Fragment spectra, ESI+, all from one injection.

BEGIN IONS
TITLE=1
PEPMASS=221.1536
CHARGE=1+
161.1326 100 C12H17+ loss of C2H4O2
221.1538 51 precursor
107.0855 42 C8H11+
203.1432 34 C14H19O+ loss of H2O
185.1325 22 C14H17+ loss of 2 H2O
81.0701 19 C6H9+
93.0699 18 C7H9+
105.0699 17 C8H9+
119.0855 16 C9H11+
159.1169 16 C12H15+ loss of C2H6O2
175.1481 13 C13H19+ loss of CH2O2
95.0856 12 C7H11+
165.0911 10 C10H13O2+ loss of C4H8
133.1011 10 C10H13+ loss of C4H8O2
143.0855 10 C11H11+ loss of C3H10O2
85.0649 9 C5H9O+
127.0754 9 C7H11O2+ loss of C7H10
79.0544 8 C6H7+
162.1361 7
121.1012 6 C9H13+
109.0648 5 C7H9O+
161.0966 5 C11H13O+ loss of C3H8O
175.1128 5 C12H15O+ loss of C2H6O
55.0548 4 C4H7+
147.0802 4 C10H11O+ loss of C4H10O
101.0598 4 C5H9O2+
69.0702 4 C5H9+
147.1164 4 C11H15+ loss of C3H6O2
END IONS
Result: Composition C14H21O2+; not identified further. Confidence 1.00. Elutes at 5.1 min.

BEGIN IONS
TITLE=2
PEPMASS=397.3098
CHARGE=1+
357.2792 100 C24H37O2+ loss of C3H4
81.0700 47 C6H9+
161.1325 23 C12H17+
339.2691 22 C24H35O+ loss of C3H6O
95.0856 20 C7H11+
135.1169 18 C10H15+
149.1325 17 C11H17+
109.1011 16 C8H13+
397.3120 15 precursor
121.1011 15 C9H13+
147.1169 14 C11H15+
189.1636 14 C14H21+
175.1483 14 C13H19+
215.1798 14 C16H23+
107.0857 13 C8H11+
201.1636 12 C15H21+
133.1010 11 C10H13+
221.1532 11 C14H21O2+
243.2114 10 C18H27+
203.1795 10 C15H23+
93.0699 10 C7H9+
321.2574 10 C24H33+ loss of C3H8O2
195.1384 9 C12H19O2+
229.1948 9 C17H25+
163.1482 8 C12H19+
159.1169 8 C12H15+
275.2006 7 C18H27O2+
119.0855 7 C9H11+
END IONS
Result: Composition C27H41O2+; not identified further. Confidence 0.98. Elutes at 5.1 min.

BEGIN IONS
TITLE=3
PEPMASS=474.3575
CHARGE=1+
118.0863 100 C5H12NO2+
72.0811 86 C4H10N+
456.3494 43 C29H46NO3+ loss of H2O
450.2625 37
81.0699 36 C6H9+
432.2506 30
135.1169 21 C10H15+
339.2695 21 C24H35O+
121.1013 21 C9H13+
109.1012 21 C8H13+
133.1012 18 C10H13+
107.0856 18 C8H11+
95.0854 17 C7H11+
433.2844 10
159.1162 9 C12H15+
147.1167 9 C11H15+
455.3170 9
321.2568 9
175.1480 9 C13H19+
145.1013 9 C11H13+
149.1328 9 C11H17+
149.0963 9
93.0704 9 C7H9+
161.1331 9 C12H17+
201.1638 8 C15H21+
451.2638 8
211.1483 7 C16H19+
414.2393 7
END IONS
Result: Level 3: related to the [M+H]+ ion of a known compound, CC(C)C(NC(=O)CCC(C)C1CCC2C3CCC4CC(O)CCC4(C)C3CCC12C)C(=O)O, with -H2 (-2.0157 Da). Ion C29H48NO4+, neutral C29H47NO4. The formula is firmer than the structure. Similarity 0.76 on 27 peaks. Elutes at 5.1 min.

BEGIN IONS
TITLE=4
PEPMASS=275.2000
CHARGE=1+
275.2002 100 precursor
133.1012 32 C10H13+
135.1168 32 C10H15+
95.0855 27 C7H11+
147.1169 24 C11H15+
161.1325 22 C12H17+
107.0855 20 C8H11+
121.1012 19 C9H13+
119.0855 17 C9H11+
175.1482 16 C13H19+
239.1794 16 C18H23+ loss of 2 H2O
179.1067 16 C11H15O2+ loss of C7H12
93.0699 16 C7H9+
81.0700 15 C6H9+
257.1898 15 C18H25O+ loss of H2O
215.1797 12 C16H23+ loss of C2H4O2
109.1013 12 C8H13+
105.0699 12 C8H9+
101.0597 9 C5H9O2+
193.1226 9 C12H17O2+ loss of C6H10
145.1012 8 C11H13+
181.1224 8 C11H17O2+ loss of C7H10
159.1167 7 C12H15+
99.0440 7 C5H7O2+
67.0546 6 C5H7+
127.0754 6 C7H11O2+
85.0648 6 C5H9O+
167.1065 5 C10H15O2+
END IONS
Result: Composition C18H27O2+; not identified further. Confidence 1.00. Elutes at 5.1 min.

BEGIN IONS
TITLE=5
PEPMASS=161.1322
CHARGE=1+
161.1326 100 precursor
105.0699 58 C8H9+ loss of C4H8
119.0856 55 C9H11+ loss of C3H6
133.1012 37 C10H13+ loss of C2H4
91.0543 23 C7H7+ loss of C5H10
81.0700 21 C6H9+ loss of C6H8
93.0699 16 C7H9+ loss of C5H8
95.0856 9 C7H11+ loss of C5H6
67.0546 8 C5H7+ loss of C7H10
79.0544 7 C6H7+ loss of C6H10
69.0703 5 C5H9+ loss of C7H8
107.0856 5 C8H11+ loss of C4H6
55.0547 3 C4H7+
84.9599 2
106.0730 2
134.1045 2
117.0698 2
131.0857 1
120.0886 1
159.1169 1
END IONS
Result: Composition C12H17+; not identified further. Confidence 0.99. Elutes at 5.1 min.

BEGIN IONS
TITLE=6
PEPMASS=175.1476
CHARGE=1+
175.1482 100 precursor
119.0855 39 C9H11+ loss of C4H8
93.0699 30 C7H9+ loss of C6H10
133.1011 28 C10H13+ loss of C3H6
81.0700 24 C6H9+ loss of C7H10
105.0699 20 C8H9+ loss of C5H10
107.0855 19 C8H11+ loss of C5H8
95.0855 18 C7H11+ loss of C6H8
147.1169 18 C11H15+ loss of C2H4
91.0542 10 C7H7+ loss of C6H12
83.0857 6 C6H11+ loss of C7H8
79.0544 5 C6H7+ loss of C7H12
109.1013 3 C8H13+ loss of C5H6
67.0545 3 C5H7+
69.0702 2 C5H9+
55.0547 2 C4H7+
120.0889 2
94.0732 1
157.1015 1
END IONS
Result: Composition C13H19+; not identified further. Confidence 1.00. Elutes at 5.1 min.

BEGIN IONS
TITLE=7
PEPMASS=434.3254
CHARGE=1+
357.2790 100 C24H37O2+ loss of C2H7NO2
60.0448 57 C2H6NO+
81.0700 32 C6H9+
161.1327 29 C12H17+
95.0855 20 C7H11+
135.1165 19 C10H15+
121.1013 17 C9H13+
358.2816 17
175.1481 14 C13H19+
93.0699 14 C7H9+
107.0855 13 C8H11+
137.0461 13
109.1014 13 C8H13+
149.1332 13 C11H17+
221.1541 13 C14H21O2+
147.1167 12 C11H15+
339.2692 12 C24H35O+ loss of C2H9NO3
133.1013 11 C10H13+
191.1067 11
247.1691 8 C16H23O2+
105.0698 8 C8H9+
215.1795 8 C16H23+
189.1637 8 C14H21+
123.1168 8
243.2099 7
397.3116 7
201.1629 7 C15H21+
119.0856 4 C9H11+
END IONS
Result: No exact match. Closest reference: a known compound, CC(C)C(NC1CCC2(C)C(C1)CC(O)C1C2CCC2(C)C(C(C)CCC(=O)O)CCC12)C(=O)O ([M+H]+ 492.3684), shifted by -58.0419 (-C3H6O). Formula C26H43NO4, [M+H]+. The formula is firmer than the structure. Elutes at 5.2 min.

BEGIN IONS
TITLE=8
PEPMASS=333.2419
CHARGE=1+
333.2420 100 precursor
147.1168 64 C11H15+
315.2314 38 C21H31O2+ loss of H2O
107.0855 26 C8H11+
297.2200 22 C21H29O+ loss of 2 H2O
109.1011 19 C8H13+
81.0700 19 C6H9+
255.2108 18 C19H27+ loss of C2H6O3
105.0699 18 C8H9+
149.1324 16 C11H17+
133.1014 15 C10H13+
159.1169 14 C12H15+
287.2014 14 C19H27O2+ loss of C2H6O
315.1949 13
279.2100 11 C21H27+ loss of 3 H2O
95.0854 11 C7H11+
131.0853 11 C10H11+
173.1321 10 C13H17+
271.2047 10 C19H27O+ loss of C2H6O2
121.1011 10 C9H13+
135.1167 10 C10H15+
145.1012 9 C11H13+
93.0698 9 C7H9+
67.0545 8 C5H7+
161.1320 8 C12H17+
316.2341 7
119.0855 7 C9H11+
149.0960 7 C10H13O+
END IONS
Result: C21H33O3+; most likely C21H32O3 as [M+H]+. No structure assigned. Likely class: Steroids and steroid derivatives. Confidence 0.86. Elutes at 5.2 min.
Chance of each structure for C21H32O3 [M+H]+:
Alfaxalone, CC(=O)C1CCC2C3CCC4CC(O)CCC4(C)C3C(=O)CC12C, p=0.30
CC(=O)C1=CCC2C3CCC4CC(O)C(O)CC4(C)C3CCC12C, p=0.13
21-Hydroxypregnenolone, CC12CCC(O)CC1=CCC1C2CCC2(C)C(C(=O)CO)CCC12, p=0.12
CC(=O)C1CCC2C3CC(O)=C4CC(O)CCC4(C)C3CCC12C, p=0.08
other, p=0.37

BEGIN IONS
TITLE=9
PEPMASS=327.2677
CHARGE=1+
327.2681 100 precursor
309.2571 38 C23H33+ loss of H2O
161.1327 36 C12H17+
147.1170 20 C11H15+
215.1797 19 C16H23+
149.1325 16 C11H17+
201.1637 14 C15H21+
81.0701 13 C6H9+
98.9842 11
121.1013 11 C9H13+
95.0857 10 C7H11+
107.0854 10 C8H11+
199.1481 9 C15H19+
163.1484 8 C12H19+
119.0858 8 C9H11+
109.1012 8 C8H13+
105.0698 7 C8H9+
159.1170 7 C12H15+
133.1007 6 C10H13+
227.1792 6 C17H23+
261.1485 6
135.1168 6 C10H15+
175.1483 6 C13H19+
145.1011 6 C11H13+
93.0700 6 C7H9+
213.1638 5 C16H21+
69.0702 5 C5H9+
187.1484 2 C14H19+
END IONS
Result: Composition C23H35O+; not identified further. Confidence 1.00. Elutes at 5.2 min.

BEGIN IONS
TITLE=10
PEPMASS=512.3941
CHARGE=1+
441.3367 100 C29H45O3+ loss of H9NO3
467.2672 48
459.3478 43 C29H47O4+ loss of 2 H2O + NH3
431.2458 31
121.0648 30 C8H9O+
449.2574 28
413.2368 25
423.3237 23
476.3512 22 C29H48O5+•
159.1168 18 C12H15+
81.0700 18 C6H9+
161.1326 18 C12H17+
138.0912 16
145.1012 16 C11H13+
95.0856 10 C7H11+
109.1012 10 C8H13+
107.0852 10 C8H11+
93.0698 10 C7H9+
121.1010 9 C9H13+
165.0908 9 C10H13O2+
313.2145 9
179.0693 8
147.1168 8 C11H15+
494.3667 7
442.3398 7
171.1168 7 C13H15+
119.0864 7 C9H11+
149.0964 7 C10H13O+
END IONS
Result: C29H54NO6+; most likely C29H50O6 as [M+NH4]+. No structure assigned. Confidence 0.97. Elutes at 5.2 min.

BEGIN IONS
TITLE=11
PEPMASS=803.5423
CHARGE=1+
413.2665 100 C24H38NaO4+
414.2699 11
411.2502 11 C24H36NaO4+
357.2778 3
412.2539 3
END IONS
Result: Composition C48H76NaO8+; not identified further. Likely class: Steroids and steroid derivatives. Confidence 1.00. Elutes at 5.3 min.

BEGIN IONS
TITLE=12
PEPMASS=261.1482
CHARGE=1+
261.1502 100 precursor
201.1272 43 C14H17O+ loss of C2H4O2
243.1373 33 C16H19O2+ loss of H2O
119.0855 23 C9H11+
215.1429 22 C15H19O+ loss of CH2O2
109.1011 10 C8H13+
147.0804 10 C10H11O+
81.0697 8 C6H9+
199.1109 8 C14H15O+ loss of C2H6O2
135.0800 6 C9H11O+
173.0953 6 C12H13O+ loss of C4H8O2
173.1326 6 C13H17+ loss of C3H4O3
197.1005 6
65.0313 6
182.0858 5
94.9976 5
118.9477 5
53.9190 4
END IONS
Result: Composition C16H21O3+; not identified further. Confidence 1.00. Elutes at 5.3 min.

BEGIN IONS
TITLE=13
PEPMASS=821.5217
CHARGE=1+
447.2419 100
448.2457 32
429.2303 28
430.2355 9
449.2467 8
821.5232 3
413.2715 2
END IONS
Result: No confident match or formula. Elutes at 5.3 min.

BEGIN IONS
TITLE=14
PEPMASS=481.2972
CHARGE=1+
463.2880 100 C27H43O4S+ loss of H2O
149.0963 47 C10H13O+
383.3309 46 C27H43O+ loss of H2O4S
365.3197 41
189.1274 36 C13H17O+
95.0856 35 C7H11+
109.1012 26 C8H13+
145.1012 25 C11H13+
81.0700 24 C6H9+
435.2501 24
147.1169 23 C11H15+
409.3074 23
107.0857 23 C8H11+
213.1638 22 C16H21+
401.3409 21 C27H45O2+ loss of SO3
69.0703 20 C5H9+
159.1172 19 C12H15+
255.2105 17 C19H27+
119.0857 17 C9H11+
133.1012 15 C10H13+
105.0699 15 C8H9+
121.1011 14 C9H13+
215.1803 14 C16H23+
171.1170 13 C13H15+
227.1799 13 C17H23+
157.1013 13 C12H13+
161.1328 13 C12H17+
173.1327 13 C13H17+
END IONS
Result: C27H45O5S+; most likely C27H48O7S as [M+H-2H2O]+. No structure assigned. Likely class: Steroids and steroid derivatives. Confidence 0.92. Elutes at 5.3 min.
Chance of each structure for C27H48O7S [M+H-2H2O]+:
CC(CCCC(C)C1CCC2C3C(O)CC4CC(O)CCC4(C)C3CC(O)C12C)COS(=O)(=O)O (in silico), p=0.10
other, p=0.90

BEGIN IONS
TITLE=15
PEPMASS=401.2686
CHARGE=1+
383.2579 100 C25H35O3+ loss of H2O
401.2718 89 precursor
365.2480 67 C25H33O2+ loss of 2 H2O
355.2643 61 C24H35O2+ loss of CH2O2
147.1168 45 C11H15+
159.1167 42 C12H15+
81.0700 37 C6H9+
95.0856 33 C7H11+
109.1010 29 C8H13+
105.0699 29 C8H9+
173.1326 29 C13H17+
107.0853 28 C8H11+
121.1010 28 C9H13+
145.1015 28 C11H13+
161.1323 27 C12H17+
119.0856 27 C9H11+
383.3327 23
149.1329 16 C11H17+
392.2455 13
135.1166 13 C10H15+
133.1012 13 C10H13+
123.1171 12
245.1532 12 C16H21O2+
133.0648 12 C9H9O+
384.2603 11
93.0699 11 C7H9+
259.1702 11
189.1273 11 C13H17O+
END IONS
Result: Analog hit: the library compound | COC(=O)CCC(C)C1CCC2C3CC(=O)C4CC(O)CCC4(C)C3CCC12C | [M+H]+ | delta -4.0313 | -H4. Formula C25H36O4, [M+H]+. Treat the relationship as a lead only. Elutes at 5.3 min.

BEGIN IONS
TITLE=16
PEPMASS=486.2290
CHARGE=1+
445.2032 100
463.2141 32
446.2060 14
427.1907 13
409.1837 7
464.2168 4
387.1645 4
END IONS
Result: No annotation. Elutes at 5.3 min.

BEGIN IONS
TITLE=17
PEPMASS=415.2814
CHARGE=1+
415.2818 100 precursor
397.2705 20 C24H38NaO3+ loss of H2O
357.2789 18 C24H37O2+ loss of H3NaO2
95.0855 6 C7H11+
355.2635 5 C24H35O2+ loss of H5NaO2
121.1011 5 C9H13+
379.2623 4
161.1325 4 C12H17+
109.1010 4 C8H13+
81.0701 4 C6H9+
147.1166 4 C11H15+
159.1169 4 C12H15+
287.2004 3 C19H27O2+
107.0857 3 C8H11+
135.1166 3 C10H15+
93.0696 3 C7H9+
175.1485 3 C13H19+
145.1013 3 C11H13+
398.2747 3
119.0854 3 C9H11+
261.1849 2 C17H25O2+
105.0699 2 C8H9+
133.1011 2 C10H13+
201.1636 2 C15H21+
187.1476 2 C14H19+
356.2668 2
173.1320 2 C13H17+
243.2104 2 C18H27+
END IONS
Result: C24H40NaO4+; most likely C24H40O4 as [M+Na]+. No structure assigned. Confidence 0.83. Elutes at 5.3 min.
Chance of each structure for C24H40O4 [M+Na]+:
Isodeoxycholic acid, CC(CCC(=O)O)C1CCC2C3C(O)CC4CCCCC4(C)C3CC(O)C12C, p=0.11
Deoxycholic acid, CC(CCC(=O)O)C1CCC2C3CCC4CC(O)CCC4(C)C3CC(O)C12C, p=0.07
3alpha,7alpha,12alpha-Trihydroxy-5beta-cholan-24-al, CC(CCC=O)C1CCC2C3C(O)CC4CC(O)CCC4(C)C3CC(O)C12C, p=0.06
CC(CCC(=O)O)C1CCC2C3CCC4CC(O)CCC4(C)C3C(O)CC12C, p=0.05
Avideoxycholic acid, CC(CCC(=O)O)C1C(O)CC2C3CCC4CC(O)CCC4(C)C3CCC21C, p=0.05
other, p=0.66

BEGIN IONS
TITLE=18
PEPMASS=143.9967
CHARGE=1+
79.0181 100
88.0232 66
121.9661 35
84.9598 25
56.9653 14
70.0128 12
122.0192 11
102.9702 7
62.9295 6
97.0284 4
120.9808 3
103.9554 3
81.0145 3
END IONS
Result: No confident match or formula. Elutes at 5.4 min.

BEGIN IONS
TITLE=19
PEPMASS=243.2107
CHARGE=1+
243.2108 100 precursor
147.1166 31 C11H15+ loss of C7H12
81.0701 22 C6H9+
95.0856 17 C7H11+
109.1013 17 C8H13+
133.1013 17 C10H13+
105.0698 17 C8H9+
161.1326 8 C12H17+ loss of C6H10
121.1015 8 C9H13+
135.1165 7 C10H15+
107.0858 7 C8H11+
93.0700 7 C7H9+
187.1475 7 C14H19+ loss of C4H8
119.0856 5 C9H11+
67.0546 5 C5H7+
184.1983 5
173.1319 5 C13H17+ loss of C5H10
149.1327 5 C11H17+ loss of C7H10
55.0549 4 C4H7+
84.0453 4
61.8951 3
END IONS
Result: Composition C18H27+; not identified further. Confidence 1.00. Elutes at 5.4 min.

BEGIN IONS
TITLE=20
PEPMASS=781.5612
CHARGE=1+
309.2570 100 C23H33+
373.2739 91 C24H37O3+
355.2634 82 C24H35O2+
145.1012 29 C11H13+
337.2523 27 C24H33O+
391.2842 27 C24H39O4+
149.1326 11 C11H17+
356.2663 9
310.2607 9
374.2774 9
215.1796 8 C16H23+
319.2420 8 C24H31+
199.1481 6 C15H19+
147.1168 5 C11H15+
213.1638 5 C16H21+
201.1637 5 C15H21+
245.1535 5 C16H21O2+
327.2682 4 C23H35O+
161.1325 4
227.1794 4
109.1012 4
255.1738 4
159.1170 3
259.1688 3
81.0700 3
107.0856 3
121.1012 3
163.1481 3
END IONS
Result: Composition C48H77O8+; not identified further. Confidence 1.00. Elutes at 5.4 min.

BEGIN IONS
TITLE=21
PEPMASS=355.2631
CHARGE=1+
309.2571 100 C23H33+ loss of CH2O2
355.2635 84 precursor
145.1013 53 C11H13+
149.1326 21 C11H17+
337.2523 14 C24H33O+ loss of H2O
310.2603 10
199.1482 10 C15H19+
159.1170 9 C12H15+
147.1169 8 C11H15+
213.1640 8 C16H21+
107.0855 7 C8H11+
215.1796 7 C16H23+
161.1325 7 C12H17+
201.1639 7 C15H21+
81.0701 6 C6H9+
245.1535 6 C16H21O2+
95.0855 6 C7H11+
109.1012 6 C8H13+
121.1012 5 C9H13+
227.1792 5 C17H23+
163.1482 5 C12H19+
93.0700 5 C7H9+
119.0856 5 C9H11+
135.1168 4 C10H15+
259.1696 4 C17H23O2+ loss of C7H12
133.1012 4 C10H13+
105.0699 4 C8H9+
227.1441 4
END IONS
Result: Composition C24H35O2+; not identified further. Confidence 1.00. Elutes at 5.4 min.

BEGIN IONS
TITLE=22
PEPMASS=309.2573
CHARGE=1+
309.2571 100 precursor
145.1013 42 C11H13+
149.1326 16 C11H17+
199.1480 9 C15H19+
201.1637 9 C15H21+
213.1637 7 C16H21+ loss of C7H12
215.1797 7 C16H23+ loss of C7H10
147.1169 7 C11H15+
227.1797 6 C17H23+ loss of C6H10
107.0857 6 C8H11+
95.0857 5 C7H11+
161.1321 5 C12H17+
159.1171 4 C12H15+
109.1014 4 C8H13+
81.0702 3 C6H9+
119.0856 3 C9H11+
121.1010 3 C9H13+
93.0703 3 C7H9+
105.0698 3 C8H9+
133.1013 3 C10H13+
83.0856 2 C6H11+
67.0546 2 C5H7+
185.1327 2 C14H17+
187.1483 2 C14H19+
135.1167 2 C10H15+
163.1485 2 C12H19+
146.1044 2
175.1487 2
END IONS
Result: Composition C23H33+; not identified further. This ion alone may not settle the call. Confidence 0.92. Elutes at 5.4 min.

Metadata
Source: Rattus norvegicus
MS platform: maXis
Sample: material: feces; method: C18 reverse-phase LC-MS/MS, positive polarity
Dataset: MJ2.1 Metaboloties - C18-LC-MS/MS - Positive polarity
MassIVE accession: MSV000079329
